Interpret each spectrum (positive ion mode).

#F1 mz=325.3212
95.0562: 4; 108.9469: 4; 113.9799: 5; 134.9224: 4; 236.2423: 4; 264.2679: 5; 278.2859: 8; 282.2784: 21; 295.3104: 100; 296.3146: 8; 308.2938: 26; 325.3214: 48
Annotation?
Composition C20H41N2O+; not identified further. Confidence 0.99. Retention 6.6 min.
Assigned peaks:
- 325.3214 = C20H41N2O+ (precursor)
- 308.2938 = C20H38NO+ (NH3 lost)
- 295.3104 = C19H39N2+ (CH2O lost)
- 282.2784 = C18H36NO+ (C2H5N lost)
- 264.2679 = C18H34N+ (C2H7NO lost)

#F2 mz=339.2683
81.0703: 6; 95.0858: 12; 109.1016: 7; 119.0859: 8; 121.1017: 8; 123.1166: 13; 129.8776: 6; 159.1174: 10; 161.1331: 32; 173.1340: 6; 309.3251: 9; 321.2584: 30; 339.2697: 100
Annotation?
Composition C24H35O+; not identified further. Confidence 0.94. Retention 6.9 min.
Assigned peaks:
- 339.2697 = C24H35O+ (precursor)
- 321.2584 = C24H33+ (H2O lost)
- 161.1331 = C12H17+
- 159.1174 = C12H15+
- 123.1166 = C9H15+
- 121.1017 = C9H13+
- 119.0859 = C9H11+
- 109.1016 = C8H13+
- 95.0858 = C7H11+
- 81.0703 = C6H9+

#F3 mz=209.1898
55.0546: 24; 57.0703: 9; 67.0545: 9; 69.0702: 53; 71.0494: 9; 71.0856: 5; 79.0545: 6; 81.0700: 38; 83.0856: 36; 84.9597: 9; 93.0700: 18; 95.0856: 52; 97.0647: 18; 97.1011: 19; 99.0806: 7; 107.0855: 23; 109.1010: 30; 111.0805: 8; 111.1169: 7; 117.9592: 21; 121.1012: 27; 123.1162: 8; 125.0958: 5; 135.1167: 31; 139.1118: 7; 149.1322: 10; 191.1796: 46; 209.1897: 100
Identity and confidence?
Composition C14H25O+; not identified further. Class: Fatty Acyls. Confidence 1.00. Retention 7.0 min.
Assigned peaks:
- 209.1897 = C14H25O+ (precursor)
- 191.1796 = C14H23+ (H2O lost)
- 149.1322 = C11H17+ (C3H8O lost)
- 139.1118 = C9H15O+ (C5H10 lost)
- 135.1167 = C10H15+ (C4H10O lost)
- 125.0958 = C8H13O+ (C6H12 lost)
- 123.1162 = C9H15+ (C5H10O lost)
- 121.1012 = C9H13+ (C5H12O lost)
- 111.1169 = C8H15+ (C6H10O lost)
- 111.0805 = C7H11O+ (C7H14 lost)
- 109.1010 = C8H13+
- 107.0855 = C8H11+
- 99.0806 = C6H11O+
- 97.1011 = C7H13+
- 97.0647 = C6H9O+
- 95.0856 = C7H11+
- 93.0700 = C7H9+
- 83.0856 = C6H11+
- 81.0700 = C6H9+
- 79.0545 = C6H7+
- 71.0856 = C5H11+
- 71.0494 = C4H7O+
- 69.0702 = C5H9+
- 67.0545 = C5H7+
- 57.0703 = C4H9+
- 55.0546 = C4H7+

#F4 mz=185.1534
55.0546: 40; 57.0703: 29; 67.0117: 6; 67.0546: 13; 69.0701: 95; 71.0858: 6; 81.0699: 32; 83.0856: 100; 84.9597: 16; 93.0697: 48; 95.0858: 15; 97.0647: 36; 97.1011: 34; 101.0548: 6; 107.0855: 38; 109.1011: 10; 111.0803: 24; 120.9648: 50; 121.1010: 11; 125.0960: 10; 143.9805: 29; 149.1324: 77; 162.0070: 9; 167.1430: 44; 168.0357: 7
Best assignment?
Formula C11H20O2, ion [M+H]+. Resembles delta-Undecalactone (CCCCCCC1CCCC(=O)O1) but not peak for peak; possibly an isomer. Alternative with the same formula: gamma-Undecalactone (CCCCCCCC1CCC(=O)O1). Belongs to Organoheterocyclic compounds / Lactones. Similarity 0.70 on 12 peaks. Retention 7.0 min.
Assigned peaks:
- 167.1430 = C11H19O+ (H2O lost)
- 149.1324 = C11H17+ (2 H2O lost)
- 125.0960 = C8H13O+ (C3H8O lost)
- 121.1010 = C9H13+ (C2H8O2 lost)
- 111.0803 = C7H11O+ (C4H10O lost)
- 109.1011 = C8H13+ (C3H8O2 lost)
- 107.0855 = C8H11+ (C3H10O2 lost)
- 97.0647 = C6H9O+ (C5H12O lost)
- 95.0858 = C7H11+ (C4H10O2 lost)
- 93.0697 = C7H9+ (C4H12O2 lost)
- 83.0856 = C6H11+
- 81.0699 = C6H9+

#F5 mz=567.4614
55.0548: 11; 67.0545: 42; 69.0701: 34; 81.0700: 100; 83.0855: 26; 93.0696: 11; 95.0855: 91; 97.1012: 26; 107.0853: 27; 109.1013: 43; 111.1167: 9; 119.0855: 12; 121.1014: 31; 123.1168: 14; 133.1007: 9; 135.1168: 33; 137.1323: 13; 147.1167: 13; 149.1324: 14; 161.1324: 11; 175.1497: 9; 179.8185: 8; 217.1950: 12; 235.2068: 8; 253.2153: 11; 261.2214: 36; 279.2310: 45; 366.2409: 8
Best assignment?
Best ion formula, uncertain: C34H63O6+. Confidence 0.53. Retention 7.2 min.
Assigned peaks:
- 279.2310 = C18H31O2+
- 261.2214 = C18H29O+
- 253.2153 = C16H29O2+
- 217.1950 = C16H25+
- 161.1324 = C12H17+
- 149.1324 = C11H17+
- 147.1167 = C11H15+
- 137.1323 = C10H17+
- 135.1168 = C10H15+
- 133.1007 = C10H13+
- 123.1168 = C9H15+
- 121.1014 = C9H13+
- 119.0855 = C9H11+
- 111.1167 = C8H15+
- 109.1013 = C8H13+
- 107.0853 = C8H11+
- 97.1012 = C7H13+
- 95.0855 = C7H11+
- 93.0696 = C7H9+
- 83.0855 = C6H11+
- 81.0700 = C6H9+
- 69.0701 = C5H9+
- 67.0545 = C5H7+
- 55.0548 = C4H7+

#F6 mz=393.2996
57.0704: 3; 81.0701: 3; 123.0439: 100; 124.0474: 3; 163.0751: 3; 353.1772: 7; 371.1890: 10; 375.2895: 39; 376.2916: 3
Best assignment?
C24H41O4+; most likely C24H40O4 as [M+H]+. No structure assigned. Confidence 0.95. Retention 7.2 min.
Assigned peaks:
- 375.2895 = C24H39O3+ (H2O lost)
- 123.0439 = C7H7O2+
Chance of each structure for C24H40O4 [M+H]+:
- O=C(O)CCCCCCCCCCCCCCCCCc1cc(O)cc(O)c1 (in silico) 7%
- Dihydromerulinic acid A, CCCCCCCCCCCCCCCCCc1cc(O)cc(O)c1C(=O)O 6%
- 18-(2,6-dihydroxyphenyl)octadecanoic acid, O=C(O)CCCCCCCCCCCCCCCCCc1c(O)cccc1O 3%
- other 84%

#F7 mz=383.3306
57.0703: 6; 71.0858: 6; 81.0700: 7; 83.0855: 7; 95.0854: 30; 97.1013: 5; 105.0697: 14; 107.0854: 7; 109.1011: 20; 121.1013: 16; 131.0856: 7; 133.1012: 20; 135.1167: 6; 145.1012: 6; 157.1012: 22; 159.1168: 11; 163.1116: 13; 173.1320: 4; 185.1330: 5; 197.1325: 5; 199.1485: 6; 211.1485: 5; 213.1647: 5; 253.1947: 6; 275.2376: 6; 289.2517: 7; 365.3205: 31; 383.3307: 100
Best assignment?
Composition C27H43O+; not identified further. Class: Steroids and steroid derivatives. Confidence 1.00. Retention 8.4 min.
Assigned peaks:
- 383.3307 = C27H43O+ (precursor)
- 365.3205 = C27H41+ (H2O lost)
- 289.2517 = C20H33O+ (C7H10 lost)
- 275.2376 = C19H31O+
- 253.1947 = C19H25+
- 211.1485 = C16H19+
- 199.1485 = C15H19+
- 197.1325 = C15H17+
- 185.1330 = C14H17+
- 173.1320 = C13H17+
- 163.1116 = C11H15O+
- 159.1168 = C12H15+
- 157.1012 = C12H13+
- 145.1012 = C11H13+
- 135.1167 = C10H15+
- 133.1012 = C10H13+
- 131.0856 = C10H11+
- 121.1013 = C9H13+
- 109.1011 = C8H13+
- 107.0854 = C8H11+
- 105.0697 = C8H9+
- 97.1013 = C7H13+
- 95.0854 = C7H11+
- 83.0855 = C6H11+
- 81.0700 = C6H9+
- 71.0858 = C5H11+
- 57.0703 = C4H9+

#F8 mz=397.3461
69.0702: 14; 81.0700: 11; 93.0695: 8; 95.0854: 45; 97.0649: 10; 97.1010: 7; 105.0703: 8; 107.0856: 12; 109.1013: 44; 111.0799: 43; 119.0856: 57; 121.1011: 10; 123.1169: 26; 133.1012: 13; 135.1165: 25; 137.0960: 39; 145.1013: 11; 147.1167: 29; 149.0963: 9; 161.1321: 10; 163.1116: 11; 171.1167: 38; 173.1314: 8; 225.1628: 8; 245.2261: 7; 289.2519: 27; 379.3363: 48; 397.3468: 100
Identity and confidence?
Composition C28H45O+; not identified further. Class: Steroids and steroid derivatives. Confidence 1.00. Retention 8.7 min.
Assigned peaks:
- 397.3468 = C28H45O+ (precursor)
- 379.3363 = C28H43+ (H2O lost)
- 289.2519 = C20H33O+
- 245.2261 = C18H29+
- 225.1628 = C17H21+
- 173.1314 = C13H17+
- 171.1167 = C13H15+
- 163.1116 = C11H15O+
- 161.1321 = C12H17+
- 149.0963 = C10H13O+
- 147.1167 = C11H15+
- 145.1013 = C11H13+
- 137.0960 = C9H13O+
- 135.1165 = C10H15+
- 133.1012 = C10H13+
- 123.1169 = C9H15+
- 121.1011 = C9H13+
- 119.0856 = C9H11+
- 111.0799 = C7H11O+
- 109.1013 = C8H13+
- 107.0856 = C8H11+
- 105.0703 = C8H9+
- 97.1010 = C7H13+
- 97.0649 = C6H9O+
- 95.0854 = C7H11+
- 93.0695 = C7H9+
- 81.0700 = C6H9+
- 69.0702 = C5H9+

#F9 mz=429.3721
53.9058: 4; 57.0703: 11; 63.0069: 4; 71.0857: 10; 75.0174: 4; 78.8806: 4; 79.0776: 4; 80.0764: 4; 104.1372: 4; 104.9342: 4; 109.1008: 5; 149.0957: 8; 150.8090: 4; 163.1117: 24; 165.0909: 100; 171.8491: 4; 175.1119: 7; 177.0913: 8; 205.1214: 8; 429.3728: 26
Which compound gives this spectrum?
Best ion formula, uncertain: C29H49O2+. Class: Prenol lipids. Confidence 0.81. Retention 9.6 min.
Assigned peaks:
- 429.3728 = C29H49O2+ (precursor)
- 205.1214 = C13H17O2+
- 177.0913 = C11H13O2+
- 175.1119 = C12H15O+
- 165.0909 = C10H13O2+
- 163.1117 = C11H15O+
- 149.0957 = C10H13O+
- 109.1008 = C8H13+
- 71.0857 = C5H11+
- 57.0703 = C4H9+

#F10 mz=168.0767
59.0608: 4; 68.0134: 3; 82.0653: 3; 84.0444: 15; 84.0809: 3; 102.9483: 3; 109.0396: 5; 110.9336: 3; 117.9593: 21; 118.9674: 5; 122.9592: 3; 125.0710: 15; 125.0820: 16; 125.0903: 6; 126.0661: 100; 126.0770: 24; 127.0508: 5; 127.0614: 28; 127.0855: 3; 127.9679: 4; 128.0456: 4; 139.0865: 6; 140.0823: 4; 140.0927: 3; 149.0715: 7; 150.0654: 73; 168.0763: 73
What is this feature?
C7H10N3O2+; most likely C7H9N3O2 as [M+H]+. No structure assigned. Confidence 0.96. Retention 11.7 min.
Assigned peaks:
- 168.0763 = C7H10N3O2+ (precursor)
- 150.0654 = C7H8N3O+ (H2O lost)
- 127.0508 = C5H7N2O2+ (C2H3N lost)
- 126.0661 = C5H8N3O+ (C2H2O lost)
- 125.0710 = C6H9N2O+ (HNCO lost)
- 109.0396 = C5H5N2O+ (C2H5NO lost)
- 84.0444 = C4H6NO+ (C3H4N2O lost)
Chance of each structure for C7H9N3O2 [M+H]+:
- N-(6-methoxypyrimidin-4-yl)acetamide, COc1cc(NC(C)=O)ncn1 9%
- N-(4-methyl-6-oxo-1H-pyrimidin-2-yl)acetamide, CC(=O)Nc1nc(C)cc(=O)[nH]1 4%
- other 87%

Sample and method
Sample origin: Rattus
MS platform: Q Exactive
Preparation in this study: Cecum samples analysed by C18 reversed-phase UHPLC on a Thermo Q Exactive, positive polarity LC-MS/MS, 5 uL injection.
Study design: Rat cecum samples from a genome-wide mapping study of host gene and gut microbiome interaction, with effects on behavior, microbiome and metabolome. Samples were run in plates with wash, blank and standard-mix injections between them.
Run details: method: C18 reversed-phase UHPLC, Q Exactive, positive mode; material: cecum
Title: SEED - Rat Cecum
Repository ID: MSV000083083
